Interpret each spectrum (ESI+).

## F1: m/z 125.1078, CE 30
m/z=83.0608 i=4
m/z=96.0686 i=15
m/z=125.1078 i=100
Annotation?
Ion formula C7H13N2+; adduct and structure open. Observed at 760 s.
Annotated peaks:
  125.1078 = C7H13N2+ precursor
  83.0608 = C4H7N2+ loss of C3H6

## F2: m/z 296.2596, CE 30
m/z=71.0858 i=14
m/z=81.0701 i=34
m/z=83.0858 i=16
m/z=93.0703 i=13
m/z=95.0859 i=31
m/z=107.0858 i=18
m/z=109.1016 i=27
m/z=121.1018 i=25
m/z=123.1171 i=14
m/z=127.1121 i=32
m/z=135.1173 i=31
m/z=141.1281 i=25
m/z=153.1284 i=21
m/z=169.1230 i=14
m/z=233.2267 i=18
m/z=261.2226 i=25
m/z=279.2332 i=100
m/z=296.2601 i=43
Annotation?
Ion formula C18H34NO2+; adduct and structure open. Observed at 746 s.
Annotated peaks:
  296.2601 = C18H34NO2+ precursor
  279.2332 = C18H31O2+ loss of NH3
  261.2226 = C18H29O+ loss of H2O + NH3
  233.2267 = C17H29+ loss of CH5NO2
  169.1230 = C10H17O2+
  153.1284 = C10H17O+
  141.1281 = C9H17O+
  135.1173 = C10H15+
  127.1121 = C8H15O+
  123.1171 = C9H15+
  121.1018 = C9H13+
  109.1016 = C8H13+
  107.0858 = C8H11+
  95.0859 = C7H11+
  93.0703 = C7H9+
  83.0858 = C6H11+
  81.0701 = C6H9+
  71.0858 = C5H11+

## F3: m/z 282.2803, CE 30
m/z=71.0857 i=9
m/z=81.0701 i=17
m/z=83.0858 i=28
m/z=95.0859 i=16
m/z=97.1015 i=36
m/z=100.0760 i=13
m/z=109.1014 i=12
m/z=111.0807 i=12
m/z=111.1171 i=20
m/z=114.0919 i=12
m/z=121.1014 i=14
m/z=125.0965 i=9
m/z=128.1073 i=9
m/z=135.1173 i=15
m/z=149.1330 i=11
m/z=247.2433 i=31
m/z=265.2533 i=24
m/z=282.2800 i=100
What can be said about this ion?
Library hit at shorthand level: FA 18:1 amide | C18H35NO | [M+H]+. Compound class: fatty acid amide. Observed at 738 s.
Annotated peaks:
  282.2800 = C18H36NO+ precursor
  265.2533 = C18H33O+ loss of NH3
  247.2433 = C18H31+ loss of H2O + NH3
  149.1330 = C11H17+
  135.1173 = C10H15+
  128.1073 = C7H14NO+
  125.0965 = C8H13O+
  121.1014 = C9H13+
  114.0919 = C6H12NO+
  111.1171 = C8H15+
  111.0807 = C7H11O+
  109.1014 = C8H13+
  100.0760 = C5H10NO+
  97.1015 = C7H13+
  95.0859 = C7H11+
  83.0858 = C6H11+
  81.0701 = C6H9+

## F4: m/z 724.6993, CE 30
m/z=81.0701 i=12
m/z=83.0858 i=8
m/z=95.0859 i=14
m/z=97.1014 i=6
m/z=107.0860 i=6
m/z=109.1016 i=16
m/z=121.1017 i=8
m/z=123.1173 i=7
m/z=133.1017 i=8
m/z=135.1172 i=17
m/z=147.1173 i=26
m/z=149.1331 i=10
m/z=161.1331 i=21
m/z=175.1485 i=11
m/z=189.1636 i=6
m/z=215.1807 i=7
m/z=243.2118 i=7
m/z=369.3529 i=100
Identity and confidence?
Lipid: CE 22:1 (C49H86O2, [M+NH4]+). Observed at 710 s.
Annotated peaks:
  369.3529 = C27H45+
  243.2118 = C18H27+
  215.1807 = C16H23+
  189.1636 = C14H21+
  175.1485 = C13H19+
  161.1331 = C12H17+
  149.1331 = C11H17+
  147.1173 = C11H15+
  135.1172 = C10H15+
  133.1017 = C10H13+
  123.1173 = C9H15+
  121.1017 = C9H13+
  109.1016 = C8H13+
  107.0860 = C8H11+
  97.1014 = C7H13+
  95.0859 = C7H11+
  83.0858 = C6H11+
  81.0701 = C6H9+

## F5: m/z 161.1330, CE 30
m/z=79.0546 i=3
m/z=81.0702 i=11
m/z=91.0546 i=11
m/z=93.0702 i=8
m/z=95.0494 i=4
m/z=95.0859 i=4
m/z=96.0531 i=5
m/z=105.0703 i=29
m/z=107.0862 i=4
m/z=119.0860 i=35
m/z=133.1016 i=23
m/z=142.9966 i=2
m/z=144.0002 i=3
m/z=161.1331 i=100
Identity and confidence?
Ion formula C12H17+; adduct and structure open. May be an in-source fragment of F4. Observed at 709 s.
Annotated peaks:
  161.1331 = C12H17+ precursor
  133.1016 = C10H13+ loss of C2H4
  119.0860 = C9H11+ loss of C3H6
  107.0862 = C8H11+ loss of C4H6
  105.0703 = C8H9+ loss of C4H8
  95.0859 = C7H11+ loss of C5H6
  93.0702 = C7H9+ loss of C5H8
  91.0546 = C7H7+ loss of C5H10
  81.0702 = C6H9+ loss of C6H8
  79.0546 = C6H7+ loss of C6H10

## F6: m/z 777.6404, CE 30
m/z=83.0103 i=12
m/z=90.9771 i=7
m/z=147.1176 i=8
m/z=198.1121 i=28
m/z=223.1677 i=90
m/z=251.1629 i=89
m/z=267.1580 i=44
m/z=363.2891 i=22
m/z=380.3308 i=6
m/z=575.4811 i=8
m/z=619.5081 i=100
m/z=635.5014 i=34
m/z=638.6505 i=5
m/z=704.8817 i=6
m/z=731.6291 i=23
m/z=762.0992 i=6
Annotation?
No annotation. Observed at 644 s.

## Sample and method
Source: Homo sapiens
Instrument: Thermo Q Exactive Plus Orbitrap
Time: time point 16
Material: jejunum lumen supernatant
Method: CSH, positive mode
This injection: factor: Time point 16
Title: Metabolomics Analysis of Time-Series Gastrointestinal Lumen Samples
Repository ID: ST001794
